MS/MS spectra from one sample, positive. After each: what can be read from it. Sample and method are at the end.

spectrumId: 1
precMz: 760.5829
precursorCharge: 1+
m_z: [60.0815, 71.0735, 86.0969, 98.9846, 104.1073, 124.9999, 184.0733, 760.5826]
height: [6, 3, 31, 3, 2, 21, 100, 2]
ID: Fragments are those of a phosphatidylcholine. Mass fits PC 34:1, C42H82NO8P, as [M+H]+. Elutes at 5.7 min.
Assigned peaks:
- 60.0815 C3H10N+
- 86.0969 C5H12N+
- 124.9999 C2H6O4P+
- 184.0733 C5H15NO4P+
- 760.5826 C42H83NO8P+ (precursor)

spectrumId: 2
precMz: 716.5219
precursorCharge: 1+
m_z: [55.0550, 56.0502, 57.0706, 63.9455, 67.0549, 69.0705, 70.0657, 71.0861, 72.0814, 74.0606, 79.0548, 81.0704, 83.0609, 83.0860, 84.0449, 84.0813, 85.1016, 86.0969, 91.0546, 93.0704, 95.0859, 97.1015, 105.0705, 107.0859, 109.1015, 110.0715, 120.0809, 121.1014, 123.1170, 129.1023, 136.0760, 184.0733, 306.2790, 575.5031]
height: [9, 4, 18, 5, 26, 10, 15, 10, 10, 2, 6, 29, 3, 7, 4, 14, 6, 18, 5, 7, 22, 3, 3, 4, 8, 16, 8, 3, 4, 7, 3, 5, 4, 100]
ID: phosphatidylethanolamine; PE 34:2; C39H74NO8P; [M+H]+. Elutes at 5.7 min.
Assigned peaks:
- 55.0550 C4H7+
- 57.0706 C4H9+
- 67.0549 C5H7+
- 69.0705 C5H9+
- 70.0657 C4H8N+
- 71.0861 C5H11+
- 72.0814 C4H10N+
- 79.0548 C6H7+
- 81.0704 C6H9+
- 83.0860 C6H11+
- 84.0813 C5H10N+
- 85.1016 C6H13+
- 91.0546 C7H7+
- 93.0704 C7H9+
- 95.0859 C7H11+
- 109.1015 C8H13+
- 120.0809 C8H10N+
- 575.5031 C37H67O4+

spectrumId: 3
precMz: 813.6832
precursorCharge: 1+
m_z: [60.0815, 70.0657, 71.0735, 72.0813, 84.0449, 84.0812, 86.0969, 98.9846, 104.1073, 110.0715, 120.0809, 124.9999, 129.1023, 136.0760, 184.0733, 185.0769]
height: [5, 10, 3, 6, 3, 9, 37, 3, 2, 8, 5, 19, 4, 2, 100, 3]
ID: Level 3: SM 42:2;O2 | C47H93N2O6P | [M+H]+. Elutes at 5.8 min.
Assigned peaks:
- 60.0815 C3H10N+
- 70.0657 C4H8N+
- 72.0813 C4H10N+
- 84.0812 C5H10N+
- 86.0969 C5H12N+
- 120.0809 C8H10N+
- 124.9999 C2H6O4P+
- 184.0733 C5H15NO4P+

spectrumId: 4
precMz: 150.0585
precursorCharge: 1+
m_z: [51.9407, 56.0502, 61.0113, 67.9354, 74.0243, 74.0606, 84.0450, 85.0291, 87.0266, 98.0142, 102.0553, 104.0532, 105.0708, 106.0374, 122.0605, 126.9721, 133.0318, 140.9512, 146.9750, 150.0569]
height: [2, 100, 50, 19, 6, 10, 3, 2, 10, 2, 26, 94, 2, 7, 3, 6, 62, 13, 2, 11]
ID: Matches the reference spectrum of Methionine. Formula C5H11NO2S, ion [M+H]+, structure CSCCC(N)C(=O)O. Elutes at 5.8 min.
Assigned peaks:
- 56.0502 C3H6N+
- 61.0113 C2H5S+
- 74.0243 C2H4NO2+
- 74.0606 C3H8NO+
- 84.0450 C4H6NO+
- 85.0291 C4H5O2+
- 87.0266 C4H7S+
- 102.0553 C4H8NO2+
- 104.0532 C4H10NS+
- 133.0318 C5H9O2S+

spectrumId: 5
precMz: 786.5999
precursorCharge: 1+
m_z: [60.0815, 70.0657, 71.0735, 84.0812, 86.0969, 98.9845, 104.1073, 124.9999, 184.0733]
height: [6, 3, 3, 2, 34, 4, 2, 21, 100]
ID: [M+H]+ of PC 36:2, C44H84NO8P (rule-based lipid annotation). Elutes at 5.8 min.
Assigned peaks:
- 60.0815 C3H10N+
- 86.0969 C5H12N+
- 124.9999 C2H6O4P+
- 184.0733 C5H15NO4P+

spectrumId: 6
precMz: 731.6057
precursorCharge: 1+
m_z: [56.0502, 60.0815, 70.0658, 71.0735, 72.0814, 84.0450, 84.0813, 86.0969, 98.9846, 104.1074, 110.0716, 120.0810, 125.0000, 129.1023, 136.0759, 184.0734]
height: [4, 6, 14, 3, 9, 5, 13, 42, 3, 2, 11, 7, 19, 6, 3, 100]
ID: Lipid: SM 36:1;O2 (C41H83N2O6P, [M+H]+). Elutes at 5.8 min.
Assigned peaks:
- 60.0815 C3H10N+
- 70.0658 C4H8N+
- 72.0814 C4H10N+
- 84.0450 C4H6NO+
- 84.0813 C5H10N+
- 86.0969 C5H12N+
- 120.0810 C8H10N+
- 125.0000 C2H6O4P+
- 129.1023 C6H13N2O+
- 184.0734 C5H15NO4P+

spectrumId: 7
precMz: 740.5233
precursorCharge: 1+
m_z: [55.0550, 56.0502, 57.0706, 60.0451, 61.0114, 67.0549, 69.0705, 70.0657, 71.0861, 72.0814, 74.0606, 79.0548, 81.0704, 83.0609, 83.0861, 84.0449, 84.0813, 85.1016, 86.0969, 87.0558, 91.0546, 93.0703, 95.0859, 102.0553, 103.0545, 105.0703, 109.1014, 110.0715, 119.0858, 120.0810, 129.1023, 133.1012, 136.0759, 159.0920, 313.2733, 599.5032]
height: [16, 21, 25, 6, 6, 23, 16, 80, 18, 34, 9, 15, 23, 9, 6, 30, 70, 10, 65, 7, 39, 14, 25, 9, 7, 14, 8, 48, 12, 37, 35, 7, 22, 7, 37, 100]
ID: phosphatidylethanolamine; PE 36:4; C41H74NO8P; [M+H]+. Elutes at 5.8 min.
Assigned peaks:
- 55.0550 C4H7+
- 56.0502 C3H6N+
- 57.0706 C4H9+
- 60.0451 C2H6NO+
- 67.0549 C5H7+
- 69.0705 C5H9+
- 70.0657 C4H8N+
- 71.0861 C5H11+
- 72.0814 C4H10N+
- 74.0606 C3H8NO+
- 79.0548 C6H7+
- 81.0704 C6H9+
- 83.0861 C6H11+
- 84.0449 C4H6NO+
- 84.0813 C5H10N+
- 85.1016 C6H13+
- 91.0546 C7H7+
- 93.0703 C7H9+
- 95.0859 C7H11+
- 102.0553 C4H8NO2+
- 103.0545 C8H7+
- 105.0703 C8H9+
- 109.1014 C8H13+
- 119.0858 C9H11+
- 120.0810 C8H10N+
- 133.1012 C10H13+
- 136.0759 C8H10NO+
- 313.2733 C19H37O3+
- 599.5032 C39H67O4+

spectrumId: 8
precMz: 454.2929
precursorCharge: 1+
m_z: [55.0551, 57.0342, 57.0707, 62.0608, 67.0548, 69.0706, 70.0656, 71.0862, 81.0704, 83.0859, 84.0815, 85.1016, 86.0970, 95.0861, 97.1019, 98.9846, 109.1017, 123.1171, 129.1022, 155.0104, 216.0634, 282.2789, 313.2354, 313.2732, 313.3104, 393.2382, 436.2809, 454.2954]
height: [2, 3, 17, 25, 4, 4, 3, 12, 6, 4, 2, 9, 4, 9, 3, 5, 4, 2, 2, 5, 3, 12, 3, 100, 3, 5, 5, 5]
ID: Lipid: LPE 16:0 (C21H44NO7P, [M+H]+). Elutes at 5.9 min.
Assigned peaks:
- 57.0707 C4H9+
- 62.0608 C2H8NO+
- 69.0706 C5H9+
- 71.0862 C5H11+
- 81.0704 C6H9+
- 85.1016 C6H13+
- 95.0861 C7H11+
- 98.9846 H4O4P+
- 109.1017 C8H13+
- 155.0104 C3H8O5P+
- 282.2789 C18H36NO+
- 313.2732 C19H37O3+
- 454.2954 C21H45NO7P+ (precursor)

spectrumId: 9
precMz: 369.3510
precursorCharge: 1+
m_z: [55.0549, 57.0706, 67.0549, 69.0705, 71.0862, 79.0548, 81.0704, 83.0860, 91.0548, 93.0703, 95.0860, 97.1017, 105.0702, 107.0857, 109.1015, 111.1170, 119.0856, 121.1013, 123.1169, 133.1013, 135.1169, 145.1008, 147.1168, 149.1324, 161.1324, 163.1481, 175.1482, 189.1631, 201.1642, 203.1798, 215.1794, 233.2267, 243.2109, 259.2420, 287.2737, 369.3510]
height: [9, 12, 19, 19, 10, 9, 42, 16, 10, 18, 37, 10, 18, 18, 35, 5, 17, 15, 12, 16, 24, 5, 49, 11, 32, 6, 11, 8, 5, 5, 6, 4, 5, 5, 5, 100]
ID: Composition C27H45+; not identified further. Likely class: Steroids and steroid derivatives. Confidence 1.00. Elutes at 5.9 min.
Assigned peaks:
- 55.0549 C4H7+
- 57.0706 C4H9+
- 67.0549 C5H7+
- 69.0705 C5H9+
- 71.0862 C5H11+
- 79.0548 C6H7+
- 81.0704 C6H9+
- 83.0860 C6H11+
- 91.0548 C7H7+
- 93.0703 C7H9+
- 95.0860 C7H11+
- 97.1017 C7H13+
- 105.0702 C8H9+
- 107.0857 C8H11+
- 109.1015 C8H13+
- 111.1170 C8H15+
- 119.0856 C9H11+
- 121.1013 C9H13+
- 123.1169 C9H15+
- 133.1013 C10H13+
- 135.1169 C10H15+
- 145.1008 C11H13+
- 147.1168 C11H15+
- 149.1324 C11H17+
- 161.1324 C12H17+
- 163.1481 C12H19+
- 175.1482 C13H19+
- 201.1642 C15H21+
- 203.1798 C15H23+
- 215.1794 C16H23+
- 233.2267 C17H29+
- 243.2109 C18H27+
- 259.2420 C19H31+
- 287.2737 C21H35+
- 369.3510 C27H45+ (precursor)

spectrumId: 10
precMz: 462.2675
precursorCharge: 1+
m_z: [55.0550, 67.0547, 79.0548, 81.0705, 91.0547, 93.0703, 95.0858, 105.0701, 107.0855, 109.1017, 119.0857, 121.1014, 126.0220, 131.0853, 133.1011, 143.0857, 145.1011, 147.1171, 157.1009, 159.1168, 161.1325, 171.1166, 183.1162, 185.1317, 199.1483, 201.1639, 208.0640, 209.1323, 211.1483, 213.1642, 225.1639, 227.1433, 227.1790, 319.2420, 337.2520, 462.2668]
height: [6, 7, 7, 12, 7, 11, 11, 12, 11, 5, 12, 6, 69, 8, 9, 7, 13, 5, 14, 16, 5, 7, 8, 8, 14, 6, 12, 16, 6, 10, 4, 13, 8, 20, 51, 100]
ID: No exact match. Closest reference: Taurocholic acid, CC(CCC(=O)NCCS(=O)(=O)O)C1CCC2C3C(O)CC4CC(O)CCC4(C)C3CC(O)C12C ([M+H-2H2O]+ 480.2778), shifted by -18.0106 (-H2O). Ion formula C26H40NO4S+. The link is tentative. Elutes at 5.9 min.
Assigned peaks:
- 55.0550 C4H7+
- 67.0547 C5H7+
- 79.0548 C6H7+
- 81.0705 C6H9+
- 91.0547 C7H7+
- 93.0703 C7H9+
- 95.0858 C7H11+
- 105.0701 C8H9+
- 107.0855 C8H11+
- 109.1017 C8H13+
- 119.0857 C9H11+
- 121.1014 C9H13+
- 126.0220 C2H8NO3S+
- 131.0853 C10H11+
- 133.1011 C10H13+
- 143.0857 C11H11+
- 145.1011 C11H13+
- 147.1171 C11H15+
- 157.1009 C12H13+
- 159.1168 C12H15+
- 161.1325 C12H17+
- 171.1166 C13H15+
- 199.1483 C15H19+
- 201.1639 C15H21+
- 208.0640 C7H14NO4S+
- 209.1323 C16H17+
- 211.1483 C16H19+
- 213.1642 C16H21+
- 225.1639 C17H21+
- 227.1790 C17H23+
- 319.2420 C24H31+
- 337.2520 C24H33O+
- 462.2668 C26H40NO4S+ (precursor)

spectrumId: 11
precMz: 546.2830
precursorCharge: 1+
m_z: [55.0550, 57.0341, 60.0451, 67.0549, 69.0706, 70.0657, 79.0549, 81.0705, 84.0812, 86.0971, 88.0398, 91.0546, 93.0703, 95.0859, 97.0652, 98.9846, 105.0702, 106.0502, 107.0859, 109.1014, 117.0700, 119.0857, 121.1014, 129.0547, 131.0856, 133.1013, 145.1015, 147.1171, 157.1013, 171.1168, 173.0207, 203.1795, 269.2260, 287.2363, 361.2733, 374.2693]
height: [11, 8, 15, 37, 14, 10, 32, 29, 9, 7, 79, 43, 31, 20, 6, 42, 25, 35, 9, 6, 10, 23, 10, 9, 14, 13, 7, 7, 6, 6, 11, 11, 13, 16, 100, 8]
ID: Lipid LPS 20:4 (C26H44NO9P, [M+H]+); chains and positions are not fixed. Confidence 0.90. Elutes at 5.9 min.
Assigned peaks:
- 55.0550 C4H7+
- 57.0341 C3H5O+
- 60.0451 C2H6NO+
- 67.0549 C5H7+
- 69.0706 C5H9+
- 70.0657 C4H8N+
- 79.0549 C6H7+
- 81.0705 C6H9+
- 84.0812 C5H10N+
- 86.0971 C5H12N+
- 88.0398 C3H6NO2+
- 91.0546 C7H7+
- 93.0703 C7H9+
- 95.0859 C7H11+
- 97.0652 C6H9O+
- 98.9846 H4O4P+
- 105.0702 C8H9+
- 106.0502 C3H8NO3+
- 107.0859 C8H11+
- 109.1014 C8H13+
- 117.0700 C9H9+
- 119.0857 C9H11+
- 121.1014 C9H13+
- 129.0547 C6H9O3+
- 131.0856 C10H11+
- 133.1013 C10H13+
- 145.1015 C11H13+
- 147.1171 C11H15+
- 157.1013 C12H13+
- 171.1168 C13H15+
- 173.0207 C3H10O6P+
- 203.1795 C15H23+
- 269.2260 C20H29+
- 287.2363 C20H31O+
- 361.2733 C23H37O3+
- 374.2693 C23H36NO3+

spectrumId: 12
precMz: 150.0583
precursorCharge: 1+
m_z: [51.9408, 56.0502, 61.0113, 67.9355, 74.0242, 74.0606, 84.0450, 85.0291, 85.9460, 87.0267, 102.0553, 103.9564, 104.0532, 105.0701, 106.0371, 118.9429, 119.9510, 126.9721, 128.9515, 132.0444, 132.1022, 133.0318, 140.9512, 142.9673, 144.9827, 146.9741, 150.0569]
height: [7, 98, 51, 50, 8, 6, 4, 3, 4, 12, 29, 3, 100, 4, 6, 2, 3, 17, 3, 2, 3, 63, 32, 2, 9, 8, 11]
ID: Level 3: C5H11NO2S | [M+H]+ | Methionine or isomer | CSCCC(N)C(=O)O. Elutes at 5.9 min.
Assigned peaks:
- 56.0502 C3H6N+
- 61.0113 C2H5S+
- 74.0242 C2H4NO2+
- 74.0606 C3H8NO+
- 84.0450 C4H6NO+
- 85.0291 C4H5O2+
- 87.0267 C4H7S+
- 102.0553 C4H8NO2+
- 104.0532 C4H10NS+
- 133.0318 C5H9O2S+

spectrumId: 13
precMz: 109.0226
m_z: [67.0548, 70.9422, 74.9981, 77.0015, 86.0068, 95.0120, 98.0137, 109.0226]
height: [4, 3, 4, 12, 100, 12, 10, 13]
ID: Unassigned. Elutes at 6.0 min.

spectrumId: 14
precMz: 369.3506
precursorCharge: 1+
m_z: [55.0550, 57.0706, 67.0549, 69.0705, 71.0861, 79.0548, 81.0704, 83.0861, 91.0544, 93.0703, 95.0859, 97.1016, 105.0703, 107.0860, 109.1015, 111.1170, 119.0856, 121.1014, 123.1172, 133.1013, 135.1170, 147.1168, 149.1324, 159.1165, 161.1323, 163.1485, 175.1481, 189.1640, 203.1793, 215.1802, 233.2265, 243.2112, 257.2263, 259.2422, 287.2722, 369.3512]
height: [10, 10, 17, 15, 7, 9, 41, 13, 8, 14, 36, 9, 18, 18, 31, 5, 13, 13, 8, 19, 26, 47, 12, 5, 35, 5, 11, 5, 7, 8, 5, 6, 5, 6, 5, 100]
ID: Composition C27H45+; not identified further. Confidence 1.00. Elutes at 6.1 min.
Assigned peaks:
- 55.0550 C4H7+
- 57.0706 C4H9+
- 67.0549 C5H7+
- 69.0705 C5H9+
- 71.0861 C5H11+
- 79.0548 C6H7+
- 81.0704 C6H9+
- 83.0861 C6H11+
- 91.0544 C7H7+
- 93.0703 C7H9+
- 95.0859 C7H11+
- 97.1016 C7H13+
- 105.0703 C8H9+
- 107.0860 C8H11+
- 109.1015 C8H13+
- 111.1170 C8H15+
- 119.0856 C9H11+
- 121.1014 C9H13+
- 123.1172 C9H15+
- 133.1013 C10H13+
- 135.1170 C10H15+
- 147.1168 C11H15+
- 149.1324 C11H17+
- 159.1165 C12H15+
- 161.1323 C12H17+
- 163.1485 C12H19+
- 175.1481 C13H19+
- 189.1640 C14H21+
- 203.1793 C15H23+
- 215.1802 C16H23+
- 233.2265 C17H29+
- 243.2112 C18H27+
- 257.2263 C19H29+
- 259.2422 C19H31+
- 369.3512 C27H45+ (precursor)

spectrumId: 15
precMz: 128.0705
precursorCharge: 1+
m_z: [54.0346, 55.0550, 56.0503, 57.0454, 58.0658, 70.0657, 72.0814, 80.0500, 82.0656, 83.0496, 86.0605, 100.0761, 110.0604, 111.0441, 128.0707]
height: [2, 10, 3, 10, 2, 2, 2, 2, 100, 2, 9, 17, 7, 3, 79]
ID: Composition C6H10NO2+; not identified further. Confidence 1.00. Elutes at 6.1 min.
Assigned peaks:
- 55.0550 C4H7+
- 82.0656 C5H8N+
- 86.0605 C4H8NO+
- 100.0761 C5H10NO+
- 110.0604 C6H8NO+
- 128.0707 C6H10NO2+ (precursor)

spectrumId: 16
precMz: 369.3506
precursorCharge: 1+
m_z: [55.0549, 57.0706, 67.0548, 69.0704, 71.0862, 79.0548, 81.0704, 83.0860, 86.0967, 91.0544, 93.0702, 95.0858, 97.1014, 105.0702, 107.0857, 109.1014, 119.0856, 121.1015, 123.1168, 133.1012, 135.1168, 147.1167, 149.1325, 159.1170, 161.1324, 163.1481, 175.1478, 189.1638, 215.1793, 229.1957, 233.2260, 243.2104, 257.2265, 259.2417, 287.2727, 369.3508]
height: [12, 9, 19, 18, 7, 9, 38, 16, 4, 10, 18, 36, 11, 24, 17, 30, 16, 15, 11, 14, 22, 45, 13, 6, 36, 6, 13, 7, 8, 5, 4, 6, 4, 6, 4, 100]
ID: Composition C27H45+; not identified further. Confidence 1.00. Elutes at 6.2 min.
Assigned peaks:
- 55.0549 C4H7+
- 57.0706 C4H9+
- 67.0548 C5H7+
- 69.0704 C5H9+
- 71.0862 C5H11+
- 79.0548 C6H7+
- 81.0704 C6H9+
- 83.0860 C6H11+
- 91.0544 C7H7+
- 93.0702 C7H9+
- 95.0858 C7H11+
- 97.1014 C7H13+
- 105.0702 C8H9+
- 107.0857 C8H11+
- 109.1014 C8H13+
- 119.0856 C9H11+
- 121.1015 C9H13+
- 123.1168 C9H15+
- 133.1012 C10H13+
- 135.1168 C10H15+
- 147.1167 C11H15+
- 149.1325 C11H17+
- 159.1170 C12H15+
- 161.1324 C12H17+
- 163.1481 C12H19+
- 175.1478 C13H19+
- 189.1638 C14H21+
- 215.1793 C16H23+
- 229.1957 C17H25+
- 233.2260 C17H29+
- 243.2104 C18H27+
- 257.2265 C19H29+
- 259.2417 C19H31+
- 287.2727 C21H35+
- 369.3508 C27H45+ (precursor)

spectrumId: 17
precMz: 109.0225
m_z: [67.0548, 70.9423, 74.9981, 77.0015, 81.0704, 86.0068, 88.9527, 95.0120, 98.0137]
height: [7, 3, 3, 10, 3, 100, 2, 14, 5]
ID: No confident match or formula. Elutes at 6.4 min.

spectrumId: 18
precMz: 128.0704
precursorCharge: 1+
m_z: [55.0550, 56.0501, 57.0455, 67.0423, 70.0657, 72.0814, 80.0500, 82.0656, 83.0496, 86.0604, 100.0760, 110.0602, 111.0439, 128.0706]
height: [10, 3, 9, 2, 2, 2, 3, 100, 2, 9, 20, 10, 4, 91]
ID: Composition C6H10NO2+; not identified further. Confidence 1.00. Elutes at 6.4 min.
Assigned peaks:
- 55.0550 C4H7+
- 82.0656 C5H8N+
- 86.0604 C4H8NO+
- 100.0760 C5H10NO+
- 110.0602 C6H8NO+
- 128.0706 C6H10NO2+ (precursor)

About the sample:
Organism: Golden Syrian hamster
Mass spectrometer: Q Exactive Plus
Treatment: antibiotics
Method: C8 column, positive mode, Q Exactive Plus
Material: liver
Health: infected with Leishmania donovani
Title: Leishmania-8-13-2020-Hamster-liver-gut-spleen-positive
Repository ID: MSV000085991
